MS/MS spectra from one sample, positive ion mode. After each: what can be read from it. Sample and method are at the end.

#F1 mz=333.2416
**over 25%** 123.0440 [C7H7O2+]	333.2424 [C21H33O3+ (precursor)]
**up to 25%** 57.0703 [C4H9+]	81.0699 [C6H9+]	93.0700 [C7H9+]	95.0854 [C7H11+]	283.1133	331.1357
ID: Ion formula C21H33O3+; adduct and structure open. Elutes at 380 s.

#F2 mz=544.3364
**over 25%** 86.0965 [C5H12N+]	146.9816 [C2H5NaO4P+]	339.2896 [C21H39O3+]	485.2640 [C23H43NaO7P+ (loss of C3H9N)]
**up to 25%** 55.0548 [C4H7+]	69.0702 [C5H9+]	81.0700 [C6H9+]	83.0856 [C6H11+]	95.0854 [C7H11+]	97.1012 [C7H13+]	104.1070 [C5H14NO+]	109.1012 [C8H13+]	121.1010 [C9H13+]	135.1167 [C10H15+]	544.3367 [C26H52NNaO7P+ (precursor)]
ID: Lipid LPC 18:1 (C26H52NO7P, [M+Na]+); chains and positions are not fixed. Elutes at 378 s.

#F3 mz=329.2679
**over 25%** 67.0546 [C5H7+]	81.0700 [C6H9+]	95.0855 [C7H11+]	109.1011 [C8H13+]	121.1012 [C9H13+]	123.1168 [C9H15+]	261.2209	279.2314 [C18H31O2+ (loss of CH6O2)]
**up to 25%** 55.0547 [C4H7+]	69.0702 [C5H9+]	71.0494	79.0543 [C6H7+]	83.0855 [C6H11+]	85.0648	91.0543 [C7H7+]	93.0699 [C7H9+]	97.1012 [C7H13+]	105.0697 [C8H9+]	107.0856 [C8H11+]	119.0854 [C9H11+]	131.0854	133.1011 [C10H13+]	135.1168 [C10H15+]	137.1323 [C10H17+]	145.1008	147.1168 [C11H15+]	149.1323 [C11H17+]	159.1173	161.1325 [C12H17+]	165.1273 [C11H17O+]	173.1323	179.1432 [C12H19O+]	187.1485	243.2102	280.2355	297.2421 [C18H33O3+ (loss of CH4O)]
ID: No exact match. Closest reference: FA 18:1;O methyl ester ([M+H-H2O]+ 295.2632), shifted by +34.0055 (+H2O2). Ion formula C19H37O4+. Likely change: two hydroxyls across a double bond. The formula is firmer than the structure. Elutes at 375 s.

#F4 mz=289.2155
**over 25%** 105.0699 [C8H9+]	119.0855 [C9H11+]	133.1012 [C10H13+]	147.1169 [C11H15+]	289.2159 [C19H29O2+ (precursor)]
**up to 25%** 55.0547 [C4H7+]	67.0546 [C5H7+]	69.0700 [C5H9+]	79.0544 [C6H7+]	81.0700 [C6H9+]	83.0857 [C6H11+]	90.9763	91.0542 [C7H7+]	93.0699 [C7H9+]	95.0853 [C7H11+]	107.0854 [C8H11+]	109.1011 [C8H13+]	117.0698 [C9H9+]	121.1010 [C9H13+]	131.0855 [C10H11+]	135.1165 [C10H15+]	145.1008 [C11H13+]	157.1013 [C12H13+]	159.1178 [C12H15+]	161.1326 [C12H17+]	171.1174 [C13H15+]	173.1326 [C13H17+]	183.1159	197.1330	211.1484 [C16H19+ (loss of C3H10O2)]	215.1804 [C16H23+ (loss of C3H6O2)]	229.1953 [C17H25+ (loss of C2H4O2)]	233.0800	239.1790 [C18H23+ (loss of CH6O2)]	257.1894 [C18H25O+ (loss of CH4O)]	273.1385
ID: Ion formula C19H29O2+; adduct and structure open. Elutes at 378 s.

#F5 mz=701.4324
**over 25%** 86.0964 [C5H12N+]	186.1488 [C10H20NO2+]	196.1331 [C11H18NO2+]	214.1438 [C11H20NO3+]
**up to 25%** 112.0757 [C6H10NO+]	130.0856 [C6H12NO2+]	132.1015 [C6H14NO2+]	171.1546	194.1182 [C11H16NO2+]	195.8211	240.1224 [C12H18NO4+]	258.0164	258.1327 [C12H20NO5+]
ID: Likely formula C34H57N3O11 ([M+NH4]+, ion C34H61N4O11+). Likely class: Peptidomimetics. Elutes at 374 s.
Possible structures for C34H57N3O11 [M+NH4]+ (probability): CCC(C(=O)O)C1C(=O)OC(C(C)C)C(=O)N(C)C(C(C)C)C(=O)OC(C(C)C)C(=O)N(C)C(C(C)C)C(=O)OC(C(C)C)C(=O)N1C (in silico) 0.06 | CC(C)C1OC(=O)C(C(C)C)N(C)C(=O)C(C(C)C)OC(=O)C(C(C)CC(=O)O)N(C)C(=O)C(C(C)C)OC(=O)C(C(C)C)N(C)C1=O (in silico) 0.04 | CCC(C(=O)O)C1OC(=O)C(C(C)C)N(C)C(=O)C(C(C)C)OC(=O)C(C(C)C)N(C)C(=O)C(C(C)C)OC(=O)C(C(C)C)N(C)C1=O (in silico) 0.03 | none of these 0.87

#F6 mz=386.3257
**over 25%** 85.0285 [C4H5O2+]	386.3264 [C22H44NO4+ (precursor)]
**up to 25%** 60.0812 [C3H10N+]
ID: acylcarnitine; CAR 15:0; C22H43NO4; [M+H]+. Elutes at 374 s.

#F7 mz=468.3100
**over 25%** 57.0704 [C4H9+]	71.0858 [C5H11+]	95.0854 [C7H11+]	155.0103 [C3H8O5P+]	311.2365	313.2733 [C19H37O3+]	314.2760	327.2893 [C20H39O3+]	427.2809 [C20H44O7P+ (loss of C2H3N)]
**up to 25%** 57.0339 [C3H5O+]	62.0604 [C2H8NO+]	67.0545 [C5H7+]	69.0701 [C5H9+]	81.0700 [C6H9+]	83.0856 [C6H11+]	85.1014 [C6H13+]	86.0965 [C5H12N+]	97.1012 [C7H13+]	98.9842 [H4O4P+]	109.1011 [C8H13+]	123.1169 [C9H15+]	145.1011 [C11H13+]	173.1322 [C13H17+]	293.2259	296.2941 [C19H38NO+]	312.2404	328.2935	449.2640
ID: Precursor ion composition C22H47NO7P+; no structure assigned. Elutes at 384 s.

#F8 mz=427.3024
**over 25%** 115.0365 [C3H8NaO3+]	427.3025 [C22H44NaO6+ (precursor)]
**up to 25%** 335.2553 [C19H36NaO3+ (loss of C3H8O3)]
ID: Likely formula C22H44O6 ([M+Na]+, ion C22H44NaO6+). Elutes at 379 s.

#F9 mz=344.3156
**over 25%** 60.0448 [C2H6NO+]	88.0757 [C4H10NO+]	282.2792 [C18H36NO+ (loss of C2H6O2)]	300.2892 [C18H38NO2+ (loss of C2H4O)]	344.3156 [C20H42NO3+ (precursor)]
**up to 25%** 55.0547 [C4H7+]	56.0499 [C3H6N+]	57.0704 [C4H9+]	67.0545 [C5H7+]	69.0702 [C5H9+]	71.0859 [C5H11+]	79.0542 [C6H7+]	81.0700 [C6H9+]	83.0856 [C6H11+]	93.0700 [C7H9+]	95.0855 [C7H11+]	97.1012 [C7H13+]	107.0854 [C8H11+]	109.1012 [C8H13+]	125.0960 [C8H13O+]	270.2791 [C17H36NO+ (loss of C3H6O2)]	301.2914	326.3053 [C20H40NO2+ (loss of H2O)]
ID: Ion formula C20H42NO3+; adduct and structure open. Elutes at 373 s.
Possible structures for C20H41NO3 [M+H]+ (probability): 4-(hydroxymethyl)-2-methyl-6-tetradecyl-1,3-oxazinan-5-ol, CCCCCCCCCCCCCCC1OC(C)NC(CO)C1O 0.39 | none of these 0.61

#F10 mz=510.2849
**over 25%** 104.1069 [C5H14NO+]	120.0809 [C8H10N+]	184.0734 [C9H12O4+•]	228.1383 [C15H18NO+]	274.1432 [C16H20NO3+]
**up to 25%** 69.0701 [C5H9+]	84.0809 [C5H10N+]	86.0965 [C5H12N+]	93.0698 [C7H9+]	103.0541 [C8H7+]	116.0705 [C5H10NO2+]	131.0487 [C9H7O+]	149.0606 [C9H9O2+]	318.1352	327.1952 [C21H27O3+]	345.2077	424.2136 [C25H30NO5+ (loss of C5H10O)]	492.2726 [C30H38NO5+ (loss of H2O)]
ID: Formula only (level 4): ion C30H40NO6+; adduct uncertain. Elutes at 384 s.

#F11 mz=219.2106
**over 25%** 81.0700 [C6H9+]	93.0699 [C7H9+]	95.0855 [C7H11+]	107.0855 [C8H11+]	121.1011 [C9H13+ (loss of C7H14)]	135.1167 [C10H15+ (loss of C6H12)]	149.1326 [C11H17+ (loss of C5H10)]	163.1481 [C12H19+ (loss of C4H8)]	219.2108 [C16H27+ (precursor)]
**up to 25%** 55.0546 [C4H7+]	57.0703 [C4H9+]	67.0546 [C5H7+]	69.0701 [C5H9+]	79.0544 [C6H7+]	83.0856 [C6H11+]	91.0539 [C7H7+]	97.1011 [C7H13+]	109.1012 [C8H13+]	119.0853 [C9H11+]	123.1166 [C9H15+ (loss of C7H12)]	137.1325 [C10H17+ (loss of C6H10)]	145.1004	159.1169	173.1325	177.1637 [C13H21+ (loss of C3H6)]	201.1636
ID: Ion formula C16H27+; adduct and structure open. Elutes at 384 s.

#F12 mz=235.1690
**over 25%** 235.1691 [C15H23O2+ (precursor)]
**up to 25%** 57.0703 [C4H9+]	67.0545 [C5H7+]	79.0543 [C6H7+]	81.0699 [C6H9+]	83.0856 [C6H11+]	85.0646 [C5H9O+]	91.0540 [C7H7+]	93.0697 [C7H9+]	95.0854 [C7H11+]	97.1010 [C7H13+]	105.0700 [C8H9+]	107.0855 [C8H11+]	117.0696 [C9H9+]	119.0855 [C9H11+]	121.1009 [C9H13+]	133.1011 [C10H13+]	135.0801 [C9H11O+]	135.1165 [C10H15+]	147.1166 [C11H15+ (loss of C4H8O2)]	159.1163 [C12H15+ (loss of C3H8O2)]	161.0966 [C11H13O+ (loss of C4H10O)]	161.1329 [C12H17+ (loss of C3H6O2)]	164.8825	171.0327	175.1474 [C13H19+ (loss of C2H4O2)]	179.1066 [C11H15O2+ (loss of C4H8)]	189.0439	193.9304	199.1475 [C15H19+ (loss of 2 H2O)]	211.9406	217.1590 [C15H21O+ (loss of H2O)]	217.1951
ID: Ion formula C15H23O2+; adduct and structure open. Elutes at 380 s.

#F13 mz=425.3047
**over 25%** 81.0700 [C6H9+]	95.0854 [C7H11+]	109.1011 [C8H13+]	121.1011 [C9H13+]	149.0959 [C10H13O+]	151.0753 [C9H11O2+]	165.0910 [C10H13O2+]	191.1062 [C12H15O2+]
**up to 25%** 69.0700 [C5H9+]	71.0494 [C4H7O+]	93.0699 [C7H9+]	97.0285 [C5H5O2+]	105.0699 [C8H9+]	107.0855 [C8H11+]	119.0855 [C9H11+]	123.1170 [C9H15+]	133.1014 [C10H13+]	135.1168 [C10H15+]	145.1008 [C11H13+]	147.1169 [C11H15+]	149.1324 [C11H17+]	157.1015 [C12H13+]	159.1174 [C12H15+]	161.1324 [C12H17+]	163.1475 [C12H19+]	173.1327 [C13H17+]	175.0751 [C11H11O2+]	175.1486 [C13H19+]	177.0905 [C11H13O2+]	177.1638 [C13H21+]	187.1482 [C14H19+]	189.1637 [C14H21+]	191.0334	203.1804	205.1220 [C13H17O2+]	264.2689
ID: Ion formula C28H41O3+; adduct and structure open. Likely class: Prenol lipids. Elutes at 377 s.

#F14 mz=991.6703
**over 25%** 104.1070 [C5H14NO+]	184.0733 [C5H15NO4P+]	496.3367
**up to 25%** 86.0964 [C5H12N+]	478.3260
ID: Ion formula C48H101N2O14P2+; adduct and structure open. Elutes at 376 s.

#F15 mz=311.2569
**over 25%** 67.0545 [C5H7+]	69.0702 [C5H9+]	71.0494 [C4H7O+]	81.0700 [C6H9+]	95.0855 [C7H11+]	109.1012 [C8H13+]	121.1012 [C9H13+]	123.1167 [C9H15+]	279.2314 [C18H31O2+ (loss of CH4O)]
**up to 25%** 55.0547 [C4H7+]	79.0544 [C6H7+]	83.0856 [C6H11+]	85.0648 [C5H9O+]	93.0698 [C7H9+]	97.0648 [C6H9O+]	97.1012 [C7H13+]	99.0804 [C6H11O+]	105.0698 [C8H9+]	107.0855 [C8H11+]	119.0855 [C9H11+]	125.0959 [C8H13O+]	131.0854 [C10H11+]	133.1011 [C10H13+]	135.1167 [C10H15+]	137.0962 [C9H13O+]	137.1324 [C10H17+]	139.1115 [C9H15O+]	145.1013 [C11H13+]	147.1167 [C11H15+]	149.1324 [C11H17+]	151.1118 [C10H15O+]	161.1325 [C12H17+]	173.1324	243.2107 [C18H27+ (loss of CH8O3)]	261.2211 [C18H29O+ (loss of CH6O2)]	311.2590 [C19H35O3+ (precursor)]
ID: Ion formula C19H35O3+; adduct and structure open. Likely class: Fatty Acyls. Elutes at 373 s.

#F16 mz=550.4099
**over 25%** 85.0284 [C4H5O2+]	123.0439 [C7H7O2+]	389.3044 [C25H41O3+]	550.4081 [C32H56NO6+ (precursor)]
**up to 25%** 60.0813 [C3H10N+]	67.0546 [C5H7+]	81.0701 [C6H9+]	92.9965	151.0755 [C9H11O2+]	181.7824	212.0176	219.7802	257.2664	524.9786
ID: Likely formula C32H55NO6 ([M+H]+, ion C32H56NO6+). Elutes at 378 s.
Possible structures for C32H55NO6 [M+H]+ (probability): C[N+](C)(C)CC(CC(=O)[O-])OC(=O)CCCCCCCCCCCCCCCCCCc1cc(O)cc(O)c1 (in silico) 0.23 | none of these 0.77

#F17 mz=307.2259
**over 25%** 81.0700 [C6H9+]	95.0490 [C6H7O+]	133.1011 [C10H13+]	137.0961 [C9H13O+]	275.2000 [C18H27O2+ (loss of CH4O)]	307.2268 [C19H31O3+ (precursor)]
**up to 25%** 55.0546 [C4H7+]	57.0339 [C3H5O+]	57.0703 [C4H9+]	67.0545 [C5H7+]	69.0701 [C5H9+]	79.0545 [C6H7+]	83.0855 [C6H11+]	85.0649 [C5H9O+]	91.0542 [C7H7+]	93.0699 [C7H9+]	95.0855 [C7H11+]	105.0698 [C8H9+]	107.0854 [C8H11+]	109.0646 [C7H9O+]	109.1012 [C8H13+]	119.0853 [C9H11+]	121.1013 [C9H13+]	123.0803 [C8H11O+]	131.0856 [C10H11+]	135.0800 [C9H11O+]	135.1170 [C10H15+]	145.1010 [C11H13+]	147.1166 [C11H15+]	149.0958 [C10H13O+]	151.1113 [C10H15O+]	159.1170 [C12H15+]	163.1114 [C11H15O+]	173.1324 [C13H17+]	219.1747 [C15H23O+ (loss of C4H8O2)]	247.2050 [C17H27O+ (loss of C2H4O2)]
ID: Ion formula C19H31O3+; adduct and structure open. Elutes at 379 s.

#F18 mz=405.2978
**over 25%** 81.0700 [C6H9+]	145.1011 [C11H13+]	149.1323 [C11H17+]	309.2570 [C23H33+ (loss of C2H8O4)]	337.2519 [C24H33O+ (loss of CH8O3)]	355.2638 [C24H35O2+ (loss of CH6O2)]	369.2789 [C25H37O2+ (loss of 2 H2O)]
**up to 25%** 55.0547	83.0857	93.0696 [C7H9+]	95.0855 [C7H11+]	105.0698 [C8H9+]	107.0856 [C8H11+]	109.1012 [C8H13+]	113.0004	119.0853 [C9H11+]	121.1008 [C9H13+]	133.1016 [C10H13+]	147.1163 [C11H15+]	149.0960	159.1167 [C12H15+]	161.1328 [C12H17+]	163.0754	169.0260	175.1474 [C13H19+]	187.1486 [C14H19+]	199.1478 [C15H19+]	201.1638 [C15H21+]	213.1641 [C16H21+]	215.1795 [C16H23+]	227.1793 [C17H23+]	309.2240	319.2431 [C24H31+ (loss of CH10O4)]	356.2681	373.2731 [C24H37O3+ (loss of CH4O)]	405.3034 [C25H41O4+ (precursor)]
ID: Level 3: C25H40O4 | [M+H]+ | methyl (3alpha)-3-hydroxy-12-oxocholan-24-oate or isomer | COC(=O)CCC(C)C1CCC2C3CCC4CC(O)CCC4(C)C3CC(=O)C12C. Class: Steroids and steroid derivatives. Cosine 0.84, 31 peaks. Elutes at 384 s.

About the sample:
Species: Homo sapiens
Mass spectrometer: Q Exactive
Preparation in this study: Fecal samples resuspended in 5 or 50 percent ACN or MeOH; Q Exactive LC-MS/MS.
Sample metadata: material: feces; extract: 50% acetonitrile
Dataset: Fecal characterization test dataset
Keywords: feces
